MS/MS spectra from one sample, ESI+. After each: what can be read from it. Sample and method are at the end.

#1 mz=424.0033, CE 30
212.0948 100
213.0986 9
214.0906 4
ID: No confident match or formula. Observed at 709 s.

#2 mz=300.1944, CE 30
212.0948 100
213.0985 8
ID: Not annotated. Observed at 710 s.

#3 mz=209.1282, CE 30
209.1281 100 precursor
125.0709 20 C6H9N2O+ (loss of C5H8O)
181.1333 6 C10H17N2O+ (loss of CO)
70.0658 5 C4H8N+ (loss of C7H9NO2)
84.0813 4 C5H10N+ (loss of C6H7NO2)
153.0657 4 C7H9N2O2+ (loss of C4H8)
193.0968 1 C10H13N2O2+ (loss of CH4)
139.1227 1 C8H15N2+ (loss of C3H2O2)
154.0738 1
181.0968 1 C9H13N2O2+ (loss of C2H4)
126.0741 1
ID: The ion is C11H17N2O2+. Class: Carboxylic acids and derivatives. Confidence 0.99. Observed at 711 s.

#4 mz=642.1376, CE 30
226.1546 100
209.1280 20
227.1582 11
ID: No confident match or formula. Observed at 712 s.

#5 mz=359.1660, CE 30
359.1669 100 precursor
195.0764 34 C9H11N2O3+ (loss of C4H12N4O3)
300.1184 23
342.1407 22 C13H20N5O6+ (loss of NH3)
272.1349 19 C10H18N5O4+ (loss of C3H5NO2)
237.0977 15 C10H13N4O3+ (loss of C3H10N2O3)
209.0919 13 C10H13N2O3+ (loss of C3H10N4O3)
153.0656 13 C7H9N2O2+
195.0873 9
129.1022 9 C6H13N2O+
282.1081 9 C12H16N3O5+ (loss of CH7N3O)
130.0498 9 C5H8NO3+
341.1584 8 C13H21N6O5+ (loss of H2O)
226.1185 7 C10H16N3O3+ (loss of C3H7N3O3)
254.1242 7 C10H16N5O3+ (loss of C3H7NO3)
167.0814 7 C8H11N2O2+ (loss of C5H12N4O4)
324.1304 7 C13H18N5O5+ (loss of H2O + NH3)
84.0813 6 C5H10N+
114.0551 6 C5H8NO2+
106.0501 6 C3H8NO3+
212.0947 6 C11H10N5+ (loss of C2H13NO6)
299.1345 5 C12H19N4O5+ (loss of CH4N2O)
70.0658 5 C4H8N+
122.0602 5 C7H8NO+
194.0922 4 C9H12N3O2+ (loss of C4H11N3O4)
343.1438 4
152.0816 2 C7H10N3O+
196.0800 2
84.0449 2 C4H6NO+
72.0814 2 C4H10N+
74.0970 2 C4H12N+
130.0863 2 C6H12NO2+
112.0759 2 C6H10NO+
301.1222 2
156.0654 2 C7H10NO3+
86.0969 2 C5H12N+
ID: Likely formula C13H22N6O6 ([M+H]+, ion C13H23N6O6+). Class: Carboxylic acids and derivatives. Confidence 0.93. Observed at 713 s.
Structure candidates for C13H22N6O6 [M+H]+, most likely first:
- NC(N)=NCCCC1NC(=O)C(CC(=O)NC(CO)C(=O)O)NC1=O (in silico): 12%
- not listed: 88%

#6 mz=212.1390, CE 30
195.1126 100 C10H15N2O2+ (loss of NH3)
212.1389 25 precursor
196.1160 11
167.1177 7 C9H15N2O+ (loss of CH3NO)
141.0003 6
158.0269 4
ID: The ion is C10H18N3O2+. Class: Carboxylic acids and derivatives. Confidence 0.93. Observed at 714 s.
Structure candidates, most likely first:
- NCCCC1NC(=O)C2CCCN2C1=O as [M+H]+: 34%
- O=C1C2CCCN2C(=O)C2CCCN12 as [M+NH4]+: 7%
- not listed: 59%

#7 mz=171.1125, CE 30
171.1125 100 precursor
109.0650 18 C7H9O+ (loss of CH6N2O)
125.1073 14 C7H13N2+ (loss of CH2O2)
152.0704 10
123.0804 7
89.0714 6 C3H9N2O+ (loss of C5H6O)
169.0968 6
125.0961 5
126.0913 5 C7H12NO+ (loss of CH3NO)
111.0806 5 C7H11O+ (loss of CH4N2O)
72.0815 5 C4H10N+ (loss of C4H5NO2)
155.1177 4
154.0860 4 C8H12NO2+ (loss of NH3)
81.0704 4 C6H9+ (loss of C2H6N2O2)
111.0442 4 C6H7O2+ (loss of C2H8N2)
99.0921 3 C5H11N2+ (loss of C3H4O2)
153.1021 3 C8H13N2O+ (loss of H2O)
110.0682 3
142.0861 3 C7H12NO2+ (loss of CH3N)
114.0914 3 C6H12NO+ (loss of C2H3NO)
72.0450 2 C3H6NO+ (loss of C5H9NO)
84.0449 2 C4H6NO+ (loss of C4H9NO)
169.0857 2
100.1123 2 C6H14N+ (loss of C2HNO2)
70.0658 2 C4H8N+ (loss of C4H7NO2)
114.0008 2
143.1065 2
126.1277 2
102.0552 2 C4H8NO2+ (loss of C4H7N)
153.0909 2
100.0759 2 C5H10NO+ (loss of C3H5NO)
127.0753 2 C7H11O2+ (loss of CH4N2)
85.0653 2 C5H9O+ (loss of C3H6N2O)
153.0738 2
86.0063 2
142.0407 2
ID: The ion is C8H15N2O2+. Confidence 0.99. Observed at 715 s.

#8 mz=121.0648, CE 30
121.0649 100 precursor
93.0703 32 C7H9+ (loss of CO)
103.0545 22 C8H7+ (loss of H2O)
105.0371 20
91.0547 15 C7H7+ (loss of CH2O)
76.0948 11
105.0701 9
73.0848 8
72.0815 5
74.0607 4
74.0881 4
95.0495 4 C6H7O+ (loss of C2H2)
53.0394 3 C4H5+ (loss of C4H4O)
76.0222 3
105.0448 3
58.9959 3
94.0734 2
102.0633 2
104.0578 2
74.0791 2
56.0584 2
119.0896 2
56.0503 2
86.9904 2
88.9519 1
75.0915 1
105.0007 1
79.0548 1 C6H7+ (loss of C2H2O)
ID: The ion is C8H9O+. Confidence 0.92. Observed at 715 s.

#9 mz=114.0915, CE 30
114.0915 100 precursor
72.0815 52 C4H10N+ (loss of C2H2O)
70.0658 50 C4H8N+ (loss of C2H4O)
96.0811 25 C6H10N+ (loss of H2O)
68.0502 10 C4H6N+ (loss of C2H6O)
97.0651 8 C6H9O+ (loss of NH3)
69.0706 8 C5H9+ (loss of CH3NO)
55.0551 7 C4H7+ (loss of C2H5NO)
98.0968 7
58.0660 6 C3H8N+ (loss of C3H4O)
86.0605 5 C4H8NO+ (loss of C2H4)
112.0758 5
79.0548 4 C6H7+ (loss of H2O + NH3)
84.0813 3 C5H10N+ (loss of CH2O)
74.0971 3
95.0608 3
73.0654 2 C4H9O+ (loss of C2H3N)
97.0845 2
97.0764 2
95.0495 2
ID: The ion is C6H12NO+. Confidence 1.00. Observed at 715 s.

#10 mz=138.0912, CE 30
138.0912 100 precursor
121.0648 27 C8H9O+ (loss of NH3)
136.0214 3
122.0681 3
93.0703 2 C7H9+ (loss of CH3NO)
111.0919 2
136.0948 2
111.0806 2 C7H11O+ (loss of HCN)
95.0858 2 C7H11+ (loss of HNCO)
91.1136 2
97.0764 1
97.0651 1 C6H9O+ (loss of C2H3N)
98.0967 1
ID: The ion is C8H12NO+. Confidence 1.00. Observed at 716 s.

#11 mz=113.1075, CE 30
70.0658 100 C4H8N+ (loss of C2H5N)
96.0811 79 C6H10N+ (loss of NH3)
113.1075 77 precursor
111.0919 60
72.0815 33 C4H10N+ (loss of C2H3N)
68.0502 25 C4H6N+ (loss of C2H7N)
111.0807 18
69.0706 14 C5H9+ (loss of CH4N2)
97.0651 13
58.0660 13 C3H8N+ (loss of C3H5N)
95.0607 13
86.0606 11
111.0555 8
79.0548 7
55.0551 7 C4H7+ (loss of C2H6N2)
67.0550 7 C5H7+ (loss of CH6N2)
84.0813 6 C5H10N+ (loss of CH3N)
97.0764 6 C5H9N2+ (loss of CH4)
71.0692 6
95.0495 5
56.0503 5 C3H6N+ (loss of C3H7N)
94.0655 4
83.0609 4 C4H7N2+ (loss of C2H6)
ID: The ion is C6H13N2+. Confidence 0.98. Observed at 717 s.

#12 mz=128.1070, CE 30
84.0449 100 C4H6NO+ (loss of C3H8)
82.0657 96 C5H8N+ (loss of C2H6O)
84.0813 54 C5H10N+ (loss of C2H4O)
128.1070 51 precursor
100.0760 46 C5H10NO+ (loss of C2H4)
86.0969 33 C5H12N+ (loss of C2H2O)
69.0706 26 C5H9+ (loss of C2H5NO)
109.0762 20
112.1122 19
110.0602 15
55.0551 15 C4H7+ (loss of C3H7NO)
72.0451 15 C3H6NO+ (loss of C4H8)
126.1026 12
72.0815 11 C4H10N+ (loss of C3H4O)
111.0810 10 C7H11O+ (loss of NH3)
109.0650 10
86.0605 9 C4H8NO+ (loss of C3H6)
83.0860 8 C6H11+ (loss of CH3NO)
81.0704 8 C6H9+ (loss of CH5NO)
70.0658 8 C4H8N+ (loss of C3H6O)
100.0937 8
112.0757 7 C6H10NO+ (loss of CH4)
83.0690 6
85.0764 6
60.0452 6 C2H6NO+ (loss of C5H8)
74.0243 5
56.0502 4 C3H6N+ (loss of C4H8O)
126.0549 4
71.0498 4 C4H7O+ (loss of C3H7N)
58.0659 4 C3H8N+ (loss of C4H6O)
ID: The ion is C7H14NO+. Confidence 0.98. Observed at 717 s.

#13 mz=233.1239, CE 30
233.1239 100 precursor
102.0665 98 C3H8N3O+ (loss of C5H9NO3)
128.0706 43 C6H10NO2+ (loss of C2H7N3O2)
60.0565 42
72.0815 37 C4H10N+ (loss of C4H7N3O4)
144.9929 31
174.0760 25 C7H12NO4+ (loss of CH5N3)
130.0974 24 C5H12N3O+ (loss of C3H5NO3)
84.0813 21 C5H10N+ (loss of C3H7N3O4)
116.0705 19 C5H10NO2+ (loss of C3H7N3O2)
70.0658 19 C4H8N+ (loss of C4H9N3O4)
216.0974 18 C8H14N3O4+ (loss of NH3)
158.0270 15
118.0610 11 C3H8N3O2+ (loss of C5H9NO2)
74.0719 11
130.0862 10 C6H12NO2+ (loss of C2H5N3O2)
89.1077 10 C4H13N2+ (loss of C4H4N2O4)
86.0968 9 C5H12N+ (loss of C3H5N3O4)
112.0734 8
141.0002 8
113.1074 5 C6H13N2+ (loss of C2H4N2O4)
159.0763 5 C6H11N2O3+ (loss of C2H6N2O)
112.0871 5 C5H10N3+ (loss of C3H7NO4)
215.0842 4
ID: Likely formula C8H16N4O4 ([M+H]+, ion C8H17N4O4+). Class: Carboxylic acids and derivatives. Confidence 0.84. Observed at 718 s.
Structure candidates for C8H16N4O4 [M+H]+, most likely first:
- 5-carbamimidamido-2-(carboxymethylamino)pentanoic acid, N=C(N)NCCCC(NCC(=O)O)C(=O)O: 13%
- not listed: 87%

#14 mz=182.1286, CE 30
165.1020 100 C9H13N2O+ (loss of NH3)
136.0756 27 C8H10NO+ (loss of CH6N2)
182.1286 22 precursor
123.0804 19 C8H11O+ (loss of CH5N3)
139.1228 19 C8H15N2+ (loss of HNCO)
165.0544 16
166.1052 10
123.0442 7
74.0971 6 C4H12N+ (loss of C5H4N2O)
72.0815 6 C4H10N+ (loss of C5H6N2O)
70.0658 5 C4H8N+ (loss of C5H8N2O)
112.0758 5 C6H10NO+ (loss of C3H6N2)
84.0449 5 C4H6NO+ (loss of C5H10N2)
153.1020 4 C8H13N2O+ (loss of CH3N)
147.0437 4
ID: The ion is C9H16N3O+. Confidence 0.94. Observed at 719 s.

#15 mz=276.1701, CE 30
259.1436 100 C15H19N2O2+ (loss of NH3)
276.1699 43 precursor
84.0813 33 C5H10N+ (loss of C10H12N2O2)
260.1472 23
72.0815 19 C4H10N+
70.0658 17 C4H8N+
129.1022 15 C6H13N2O+ (loss of C9H9NO)
231.1490 14 C14H19N2O+ (loss of CH3NO)
89.1078 14 C4H13N2+ (loss of C11H9NO2)
175.0863 12 C10H11N2O+ (loss of C5H11NO)
130.0862 11 C6H12NO2+ (loss of C9H10N2)
120.0808 11 C8H10N+ (loss of C7H12N2O2)
213.0688 11
257.1242 7
261.0717 6
105.0009 5
213.1224 4
ID: C15H22N3O2+ fits the precursor and fragments; [M+H]+ of C15H21N3O2. Structure not assigned. Observed at 719 s.

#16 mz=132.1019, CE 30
86.0969 100 C5H12N+ (loss of CH2O2)
72.0815 8 C4H10N+ (loss of C2H4O2)
84.0449 7 C4H6NO+ (loss of C2H8O)
87.1003 6
114.0915 5 C6H12NO+ (loss of H2O)
86.0064 5
132.1018 4 precursor
116.0982 4
ID: Likely formula C6H13NO2 ([M+H]+, ion C6H14NO2+). Class: Carboxylic acids and derivatives. Confidence 0.94. Observed at 721 s.
Structure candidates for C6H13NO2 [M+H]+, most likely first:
- Leucine, CC(C)CC(N)C(=O)O: 31%
- Isoleucine, CCC(C)C(N)C(=O)O: 5%
- not listed: 64%

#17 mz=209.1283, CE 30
209.1281 100 precursor
125.0709 20 C6H9N2O+ (loss of C5H8O)
70.0658 6 C4H8N+ (loss of C7H9NO2)
181.1333 5 C10H17N2O+ (loss of CO)
84.0813 4 C5H10N+ (loss of C6H7NO2)
153.0657 4 C7H9N2O2+ (loss of C4H8)
193.0969 4 C10H13N2O2+ (loss of CH4)
126.0742 2
154.0738 1
181.0968 1 C9H13N2O2+ (loss of C2H4)
139.1228 1 C8H15N2+ (loss of C3H2O2)
112.0759 1 C6H10NO+ (loss of C5H7NO)
182.1369 1
72.0815 1 C4H10N+ (loss of C7H7NO2)
ID: The ion is C11H17N2O2+. Class: Carboxylic acids and derivatives. Confidence 0.99. Observed at 722 s.

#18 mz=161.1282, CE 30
58.0660 100 C3H8N+ (loss of C4H9NO2)
161.1282 55 precursor
104.0709 25 C4H10NO2+ (loss of C3H7N)
146.0268 16
72.0815 11 C4H10N+ (loss of C3H7NO2)
101.0600 10 C5H9O2+ (loss of C2H8N2)
91.1145 9
84.0813 8 C5H10N+ (loss of C2H7NO2)
100.0218 7
74.0882 5
144.1016 5 C7H14NO2+ (loss of NH3)
70.0658 4 C4H8N+ (loss of C3H9NO2)
ID: The ion is C7H17N2O2+. Class: Carboxylic acids and derivatives. Confidence 1.00. Observed at 724 s.

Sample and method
Organism or sample type: Mus musculus gut microbiota
MS platform: Thermo Q Exactive Orbitrap
Time: 24 h
Material: culture medium of fecal microbiota
Method: HILIC positive mode
Treatment: 13C-cellulose
Dose: 4 g/L
Run details: matrix: Media
Title: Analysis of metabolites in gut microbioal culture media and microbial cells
